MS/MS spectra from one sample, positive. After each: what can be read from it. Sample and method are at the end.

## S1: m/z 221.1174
strong (>30%): 109.065 [C7H9O+]
medium (5-30%): 91.053 [C7H7+] 94.041 137.060 107.048 [C7H7O+] 81.069 [C6H9+] 119.060 221.114 [C13H17O3+ precursor] 93.070 [C7H9+] 134.097 129.070 [C10H9+ (loss of C3H8O3)] 111.081 [C7H11O+]
weak (<5%): 121.038 193.121 [C12H17O2+ (loss of CO)]
Annotation?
C13H17O3+; most likely C13H16O3 as [M+H]+. No structure assigned. Confidence 0.70. RT 2.5 min.
Structure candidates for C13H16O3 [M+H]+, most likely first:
(4-formyl-2-methylphenyl) pentanoate, CCCCC(=O)Oc1ccc(C=O)cc1C, p=9%
2-methyl-5-(oxan-2-yloxy)benzaldehyde, Cc1ccc(OC2CCCCO2)cc1C=O, p=4%
2-methyl-3-(oxan-2-yloxy)benzaldehyde, Cc1c(C=O)cccc1OC1CCCCO1, p=3%
none of these, p=84%

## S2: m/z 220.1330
strong (>30%): 220.133 [C13H18NO2+ precursor] 177.078 192.102 [C11H14NO2+ (loss of C2H4)] 174.090 [C11H12NO+ (loss of C2H6O)]
medium (5-30%): 176.070 [C10H10NO2+ (loss of C3H8)] 162.091 [C10H12NO+ (loss of C3H6O)] 163.097 107.073 188.107 [C12H14NO+ (loss of CH4O)] 137.083 175.096 191.095 193.104 190.085 [C11H12NO2+ (loss of C2H6)] 136.076 [C8H10NO+ (loss of C5H8O)] 202.122 [C13H16NO+ (loss of H2O)] 146.098 192.140
weak (<5%): 159.105 135.102 187.098
Identity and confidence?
C13H18NO2+; most likely C13H17NO2 as [M+H]+. No structure assigned. Confidence 0.93. RT 2.8 min.

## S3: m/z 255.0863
strong (>30%): 237.075 [C12H13O5+ (loss of H2O)] 176.047 207.028 [C10H7O5+ (loss of C2H8O)] 148.052 209.082
medium (5-30%): 147.008 204.044 163.073 123.081 194.057 165.018 [C8H5O4+ (loss of C4H10O2)] 222.053 189.019 97.064 [C6H9O+] 238.079 177.055 [C10H9O3+ (loss of C2H6O3)] 109.064 [C7H9O+] 137.093 193.050 [C10H9O4+ (loss of C2H6O2)] 105.069 [C8H9+] 151.077 179.034 [C9H7O4+ (loss of C3H8O2)] 121.065 [C8H9O+] 167.073 167.107 [C10H15O2+ (loss of C2O4)] 93.070 [C7H9+] 119.087 107.050 193.122 120.058 191.071 [C11H11O3+ (loss of CH2O2 + H2O)] 95.086 [C7H11+] 165.052 166.061 179.109 79.054 [C6H7+]
Annotation?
The ion is C12H15O6+. Confidence 1.00. RT 3.0 min.

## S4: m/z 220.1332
strong (>30%): 220.133 [C13H18NO2+ precursor] 174.091 [C11H12NO+ (loss of C2H6O)] 176.070 [C10H10NO2+ (loss of C3H8)] 177.078
medium (5-30%): 192.101 [C11H14NO2+ (loss of C2H4)] 192.138 [C12H18NO+ (loss of CO)] 176.107 [C11H14NO+ (loss of C2H4O)] 174.128 [C12H16N+ (loss of CH2O2)] 188.108 [C12H14NO+ (loss of CH4O)] 162.093 191.094 175.096 202.123 [C13H16NO+ (loss of H2O)] 148.075 [C9H10NO+ (loss of C4H8O)] 136.075 [C8H10NO+ (loss of C5H8O)] 107.073 190.122 [C12H16NO+ (loss of CH2O)]
weak (<5%): 164.107 [C10H14NO+ (loss of C3H4O)] 108.080 [C7H10N+] 146.097 [C10H12N+ (loss of C3H6O2)] 190.086 [C11H12NO2+ (loss of C2H6)] 134.096 [C9H12N+ (loss of C4H6O2)] 163.097 109.064 [C7H9O+] 191.130 173.084 187.098 178.081 135.103 160.111 [C11H14N+ (loss of C2H4O2)] 159.103 158.096 [C11H12N+ (loss of C2H6O2)] 193.105 130.066 [C9H8N+ (loss of C4H10O2)]
Best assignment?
C13H18NO2+; most likely C13H17NO2 as [M+H]+. No structure assigned. Confidence 0.93. RT 2.3 min.

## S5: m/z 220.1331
strong (>30%): 220.133 [C13H18NO2+ precursor] 174.091 [C11H12NO+ (loss of C2H6O)] 176.069 [C10H10NO2+ (loss of C3H8)] 177.078
medium (5-30%): 192.138 [C12H18NO+ (loss of CO)] 192.102 [C11H14NO2+ (loss of C2H4)] 176.106 [C11H14NO+ (loss of C2H4O)] 174.128 [C12H16N+ (loss of CH2O2)] 191.094 188.107 [C12H14NO+ (loss of CH4O)] 190.122 [C12H16NO+ (loss of CH2O)] 175.097 136.076 [C8H10NO+ (loss of C5H8O)] 202.123 [C13H16NO+ (loss of H2O)] 190.085 [C11H12NO2+ (loss of C2H6)] 162.092 [C10H12NO+ (loss of C3H6O)] 134.096 [C9H12N+ (loss of C4H6O2)] 146.097 [C10H12N+ (loss of C3H6O2)] 148.076 [C9H10NO+ (loss of C4H8O)]
weak (<5%): 164.106 [C10H14NO+ (loss of C3H4O)] 107.073 108.081 [C7H10N+] 178.078 163.100 177.111 135.104 160.112 [C11H14N+ (loss of C2H4O2)] 159.105 203.126 191.128 187.097 158.097 [C11H12N+ (loss of C2H6O2)] 148.111 [C10H14N+ (loss of C3H4O2)] 193.144
Identity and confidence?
The ion is C13H18NO2+. Confidence 1.00. RT 2.4 min.

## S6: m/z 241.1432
strong (>30%): 151.111 [C10H15O+ (loss of C3H6O3)] 121.064 [C8H9O+] 93.069 [C7H9+] 205.123 [C13H17O2+ (loss of 2 H2O)] 91.054 [C7H7+] 105.069 [C8H9+] 144.093 119.085 [C9H11+] 159.117 [C12H15+ (loss of CH6O4)]
medium (5-30%): 131.085 [C10H11+] 129.070 [C10H9+] 177.127 [C12H17O+ (loss of CH2O2 + H2O)] 133.100 [C10H13+] 107.085 [C8H11+] 117.069 [C9H9+] 105.045 177.090 [C11H13O2+ (loss of C2H8O2)] 123.080 163.111 [C11H15O+ (loss of C2H6O3)] 137.096 [C9H13O+] 95.048 [C6H7O+] 109.064 [C7H9O+] 145.101 [C11H13+ (loss of C2H8O4)] 135.117 [C10H15+] 77.038 [C6H5+] 121.100 [C9H13+] 189.092 [C12H13O2+ (loss of CH8O2)] 135.081 [C9H11O+] 179.106 [C11H15O2+ (loss of C2H6O2)] 130.076 147.079 [C10H11O+ (loss of C3H10O3)] 115.054 [C9H7+] 149.096 [C10H13O+ (loss of C3H8O3)] 139.074 [C8H11O2+] 81.069 [C6H9+] 152.114
Annotation?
C13H21O4+; most likely C13H20O4 as [M+H]+. No structure assigned. Confidence 0.92. RT 3.2 min.

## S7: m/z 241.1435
strong (>30%): 151.112 [C10H15O+ (loss of C3H6O3)] 93.070 [C7H9+] 121.064 [C8H9O+] 159.117 [C12H15+ (loss of CH6O4)] 205.122 [C13H17O2+ (loss of 2 H2O)] 91.054 [C7H7+] 105.069 [C8H9+]
medium (5-30%): 144.093 131.085 [C10H11+] 119.085 [C9H11+] 107.085 [C8H11+] 177.128 [C12H17O+ (loss of CH2O2 + H2O)] 129.069 [C10H9+] 177.092 [C11H13O2+ (loss of C2H8O2)] 105.044 133.101 [C10H13+] 135.117 [C10H15+] 121.101 [C9H13+] 163.112 [C11H15O+ (loss of C2H6O3)] 117.069 [C9H9+] 179.106 [C11H15O2+ (loss of C2H6O2)] 137.095 [C9H13O+] 135.080 [C9H11O+] 109.064 [C7H9O+] 123.080 145.101 [C11H13+ (loss of C2H8O4)] 95.048 [C6H7O+] 149.060 77.039 [C6H5+] 139.075 [C8H11O2+] 149.095 [C10H13O+ (loss of C3H8O3)] 189.091 [C12H13O2+ (loss of CH8O2)] 130.076 160.120 79.054 [C6H7+] 152.114
Annotation?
C13H21O4+; most likely C13H20O4 as [M+H]+. No structure assigned. Confidence 0.93. RT 3.2 min.

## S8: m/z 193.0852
strong (>30%): 137.023 [C7H5O3+ (loss of C4H8)] 91.054 [C7H7+] 147.080 [C10H11O+ (loss of CH2O2)] 132.056 109.028 [C6H5O2+ (loss of C5H8O)] 128.061 119.085 [C9H11+ (loss of C2H2O3)] 115.054 [C9H7+ (loss of C2H6O3)]
medium (5-30%): 133.063 117.070 [C9H9+ (loss of C2H4O3)] 129.068 [C10H9+ (loss of CH2O2 + H2O)] 104.062 105.070 [C8H9+ (loss of C3H4O3)] 107.048 [C7H7O+ (loss of C4H6O2)] 105.043 103.054 [C8H7+ (loss of C3H6O3)] 155.063 131.047 175.075 [C11H11O2+ (loss of H2O)] 79.054 [C6H7+] 155.034 148.084 120.089 138.025 77.039 [C6H5+] 81.032 [C5H5O+] 78.045 145.064 [C10H9O+ (loss of CH4O2)] 106.074 149.060 [C9H9O2+ (loss of C2H4O)] 92.056 177.100 121.062 160.051 191.056 116.062
What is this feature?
The ion is C11H13O3+. Confidence 1.00. RT 2.8 min.

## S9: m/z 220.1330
strong (>30%): 220.134 [C13H18NO2+ precursor] 174.090 [C11H12NO+ (loss of C2H6O)] 176.070 [C10H10NO2+ (loss of C3H8)]
medium (5-30%): 177.077 192.138 [C12H18NO+ (loss of CO)] 192.103 [C11H14NO2+ (loss of C2H4)] 174.128 [C12H16N+ (loss of CH2O2)] 176.106 [C11H14NO+ (loss of C2H4O)] 191.095 188.107 [C12H14NO+ (loss of CH4O)] 136.076 [C8H10NO+ (loss of C5H8O)] 202.124 175.098 162.090 [C10H12NO+ (loss of C3H6O)] 190.121 [C12H16NO+ (loss of CH2O)] 193.142 190.086 [C11H12NO2+ (loss of C2H6)]
weak (<5%): 134.095 [C9H12N+ (loss of C4H6O2)] 191.130 164.109 135.104 178.079 159.103 193.105 160.111 [C11H14N+ (loss of C2H4O2)] 107.072 130.065 [C9H8N+ (loss of C4H10O2)] 146.059 [C9H8NO+ (loss of C4H10O)] 187.097 163.097 146.098 189.108 176.143 [C12H18N+ (loss of CO2)] 108.080 [C7H10N+] 172.070
Best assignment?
C13H18NO2+; most likely C13H17NO2 as [M+H]+. No structure assigned. Confidence 0.93. RT 2.4 min.

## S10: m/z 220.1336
strong (>30%): 220.134 [C13H18NO2+ precursor] 177.078 174.091 [C11H12NO+ (loss of C2H6O)] 192.102 [C11H14NO2+ (loss of C2H4)] 176.070 [C10H10NO2+ (loss of C3H8)]
medium (5-30%): 162.092 [C10H12NO+ (loss of C3H6O)] 107.072 136.075 [C8H10NO+ (loss of C5H8O)] 163.099 175.098 188.108 193.103 146.098
weak (<5%): 190.084 [C11H12NO2+ (loss of C2H6)] 139.062 109.066 [C7H9O+] 134.095 [C9H12N+ (loss of C4H6O2)] 135.105 191.091 137.085 158.096 [C11H12N+ (loss of C2H6O2)] 192.136 159.105 175.075 [C11H11O2+ (loss of C2H7N)] 160.112 [C11H14N+ (loss of C2H4O2)] 178.083 191.073 131.073 108.080 [C7H10N+] 119.086 [C9H11+] 174.126 160.078 81.067 189.108
Identity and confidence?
C13H18NO2+; most likely C13H17NO2 as [M+H]+. No structure assigned. Confidence 0.93. RT 2.8 min.

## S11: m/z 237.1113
strong (>30%): 148.051 209.081 176.047 163.075 [C10H11O2+ (loss of C3H6O2)] 179.033 [C9H7O4+ (loss of C4H10)] 166.062
medium (5-30%): 151.039 [C8H7O3+ (loss of C5H10O)] 194.057 149.058 [C9H9O2+ (loss of C4H8O2)] 177.054 [C10H9O3+ (loss of C3H8O)] 165.055 [C9H9O3+ (loss of C4H8O)] 147.045 [C9H7O2+ (loss of C4H10O2)] 91.054 [C7H7+] 137.059 207.029 191.071 [C11H11O3+ (loss of C2H6O)] 133.028 [C8H5O2+] 190.086 120.056 189.020 105.033 [C7H5O+] 172.076 193.050 [C10H9O4+ (loss of C3H8)] 136.015 134.036 147.008 109.064 [C7H9O+] 180.041 210.086 103.054 [C8H7+] 161.022 178.062 165.017 [C8H5O4+ (loss of C5H12)] 133.063 [C9H9O+] 208.097 191.094
What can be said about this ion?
The ion is C13H17O4+. Confidence 0.97. RT 3.1 min.

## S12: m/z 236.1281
strong (>30%): 236.128 [C13H18NO3+ precursor] 190.085 [C11H12NO2+ (loss of C2H6O)]
medium (5-30%): 190.123 [C12H16NO+ (loss of CH2O2)] 178.086 [C10H12NO2+ (loss of C3H6O)] 218.119 175.099 162.091 [C10H12NO+ (loss of C3H6O2)] 192.067 [C10H10NO3+ (loss of C3H8)] 189.077 208.097 [C11H14NO3+ (loss of C2H4)] 161.085 160.075 [C10H10NO+ (loss of C3H8O2)] 191.090 134.060 [C8H8NO+] 208.135 179.093 151.109 147.070 123.069 151.064 152.070 [C8H10NO2+ (loss of C5H8O)] 160.110 132.082 [C9H10N+] 134.098 150.089 188.074 175.064 109.065 [C7H9O+]
weak (<5%): 200.108 [C13H14NO+ (loss of 2 H2O)] 207.086 192.100 [C11H14NO2+ (loss of C2H4O)] 150.055 [C8H8NO2+ (loss of C5H10O)] 155.057 135.070 172.111 [C12H14N+ (loss of CH2O2 + H2O)] 164.070 [C9H10NO2+ (loss of C4H8O)]
Identity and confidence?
C13H18NO3+; most likely C13H17NO3 as [M+H]+. No structure assigned. Confidence 0.88. RT 2.2 min.

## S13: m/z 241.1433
strong (>30%): 123.080 181.123 [C11H17O2+ (loss of C2H4O2)] 109.064 [C7H9O+] 139.076 [C8H11O2+] 95.085 [C7H11+] 121.064 [C8H9O+] 241.143 [C13H21O4+ precursor] 105.070 [C8H9+] 151.075 [C9H11O2+ (loss of C4H10O2)]
medium (5-30%): 205.123 [C13H17O2+ (loss of 2 H2O)] 107.085 [C8H11+] 95.048 [C6H7O+] 135.116 [C10H15+] 135.080 [C9H11O+] 108.056 111.081 [C7H11O+] 119.084 [C9H11+] 153.127 [C10H17O+ (loss of C3H4O3)] 81.070 [C6H9+] 91.054 [C7H7+] 93.070 [C7H9+] 169.085 [C9H13O3+ (loss of C4H8O)] 177.127 [C12H17O+ (loss of CH2O2 + H2O)] 79.054 [C6H7+] 163.112 [C11H15O+ (loss of C2H6O3)] 159.116 [C12H15+ (loss of CH6O4)] 144.094 125.058 [C7H9O2+] 127.075 [C7H11O2+] 137.060 149.133 [C11H17+ (loss of C2H4O4)] 109.102 [C8H13+] 97.065 [C6H9O+] 107.049 [C7H7O+] 121.100 [C9H13+] 125.093
Annotation?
The ion is C13H21O4+. Confidence 0.97. RT 2.4 min.

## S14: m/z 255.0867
strong (>30%): 209.081 148.051 237.076 [C12H13O5+ (loss of H2O)] 176.047
medium (5-30%): 163.075 [C10H11O2+ (loss of C2H4O4)] 194.057 177.054 [C10H9O3+ (loss of C2H6O3)] 191.070 [C11H11O3+ (loss of CH2O2 + H2O)] 179.033 [C9H7O4+ (loss of C3H8O2)] 149.059 [C9H9O2+] 166.061 207.028 [C10H7O5+ (loss of C2H8O)] 210.085 151.039 [C8H7O3+] 178.061
weak (<5%): 204.042 121.064 [C8H9O+] 222.054
Identity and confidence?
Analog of 6,8-dihydroxy-7-methoxy-3-methyl-3,4-dihydroisochromen-1-one (COc1c(O)cc2c(c1O)C(=O)OC(C)C2); mass difference +30.0106, +CH2O. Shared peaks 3, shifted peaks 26. Formula C12H14O6, [M+H]+. The link is tentative. RT 3.1 min.

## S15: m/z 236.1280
strong (>30%): 236.128 [C13H18NO3+ precursor] 190.086 [C11H12NO2+ (loss of C2H6O)]
medium (5-30%): 178.085 [C10H12NO2+ (loss of C3H6O)] 190.122 [C12H16NO+ (loss of CH2O2)] 123.069 192.065 [C10H10NO3+ (loss of C3H8)] 218.119 [C13H16NO2+ (loss of H2O)] 151.061 175.098 189.076 161.083 179.094 160.075 [C10H10NO+ (loss of C3H8O2)] 162.090 [C10H12NO+ (loss of C3H6O2)] 208.132 [C12H18NO2+ (loss of CO)] 208.095 [C11H14NO3+ (loss of C2H4)] 135.067 152.070 [C8H10NO2+ (loss of C5H8O)] 191.086 146.095 [C10H12N+ (loss of C3H6O3)] 150.054 [C8H8NO2+ (loss of C5H10O)]
weak (<5%): 136.073 207.087 200.107 [C13H14NO+ (loss of 2 H2O)] 134.095 [C9H12N+] 147.067 180.100 [C10H14NO2+ (loss of C3H4O)] 191.130 107.072 202.088 155.057 164.070 [C9H10NO2+ (loss of C4H8O)]
What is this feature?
C13H18NO3+; most likely C13H17NO3 as [M+H]+. No structure assigned. Confidence 0.92. RT 2.3 min.

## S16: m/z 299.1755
strong (>30%): 299.176 [C18H23N2O2+ precursor] 208.112 [C15H14N+ (loss of C3H9NO2)]
medium (5-30%): 239.154 [C16H19N2+ (*C1C(C)CN(C)C2Cc3c[nH]c4cccc(c34)C12)] 168.080 [C12H10N+] 193.088 196.112 [C14H14N+] 183.092 [C12H11N2+] 198.128 [C14H16N+] 209.113 167.073 154.066 [C11H8N+] 192.081 156.080 [C11H10N+]
weak (<5%): 197.108 [C13H13N2+] 182.095 [C13H12N+] 169.085 181.099 [C14H13+] 184.100 240.160 224.129 210.126 [C15H16N+ (loss of C3H7NO2)] 155.071 179.086 [C14H11+] 194.092 180.082 [C13H10N+] 170.092
Which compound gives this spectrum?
C18H22N2O2, seen as [M+H]+. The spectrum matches Roquefortine A, CC(=O)OC1C(C)CN(C)C2Cc3c[nH]c4cccc(c34)C12 (MSI level 2). RT 2.8 min.

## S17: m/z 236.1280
strong (>30%): 163.075 [C10H11O2+ (loss of C3H7NO)] 191.106 [C12H15O2+ (loss of CH3NO)]
medium (5-30%): 162.066 164.078 236.128 [C13H18NO3+ precursor] 192.110
weak (<5%): 135.080 [C9H11O+]
Which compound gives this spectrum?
The ion is C13H18NO3+. Confidence 1.00. RT 2.6 min.

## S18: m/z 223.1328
strong (>30%): 151.111 [C10H15O+ (loss of C3H4O2)] 93.070 [C7H9+] 91.054 [C7H7+] 105.069 [C8H9+] 121.064 [C8H9O+] 129.069 [C10H9+ (loss of C3H10O3)] 144.093 131.085 [C10H11+ (loss of C3H8O3)] 119.086 [C9H11+] 159.117 [C12H15+ (loss of CH2O2 + H2O)] 105.044
medium (5-30%): 77.038 [C6H5+] 205.122 [C13H17O2+ (loss of H2O)] 95.049 [C6H7O+] 109.064 [C7H9O+] 107.085 [C8H11+] 117.068 133.101 [C10H13+ (loss of C3H6O3)] 177.125 115.053 [C9H7+] 177.093 137.096 [C9H13O+ (loss of C4H6O2)] 189.091 [C12H13O2+ (loss of CH6O)] 152.116 163.111 [C11H15O+ (loss of C2H4O2)] 145.101 [C11H13+ (loss of C2H6O3)] 135.079 [C9H11O+ (loss of C4H8O2)] 128.062 130.076 103.054 [C8H7+] 149.130 133.063 [C9H9O+ (loss of C4H10O2)] 109.100 [C8H13+] 175.076 [C11H11O2+ (loss of C2H8O)] 148.088 136.088
Which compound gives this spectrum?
The ion is C13H19O3+. Confidence 0.99. RT 3.2 min.

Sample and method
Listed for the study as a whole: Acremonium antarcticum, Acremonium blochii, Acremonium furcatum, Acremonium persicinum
Mass spectrometer: impact HD
Study design: Fungal isolates from a culture collection were grown on a Cheerios-based medium and profiled by LC-MS/MS for molecular networking. The runs include many fungal isolates, medium-only Cheerios controls, blanks and pooled QC.
Preparation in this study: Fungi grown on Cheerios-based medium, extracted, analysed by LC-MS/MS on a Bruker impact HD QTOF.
Method: LC-MS/MS, Bruker impact HD
Medium: Cheerios-based medium
Data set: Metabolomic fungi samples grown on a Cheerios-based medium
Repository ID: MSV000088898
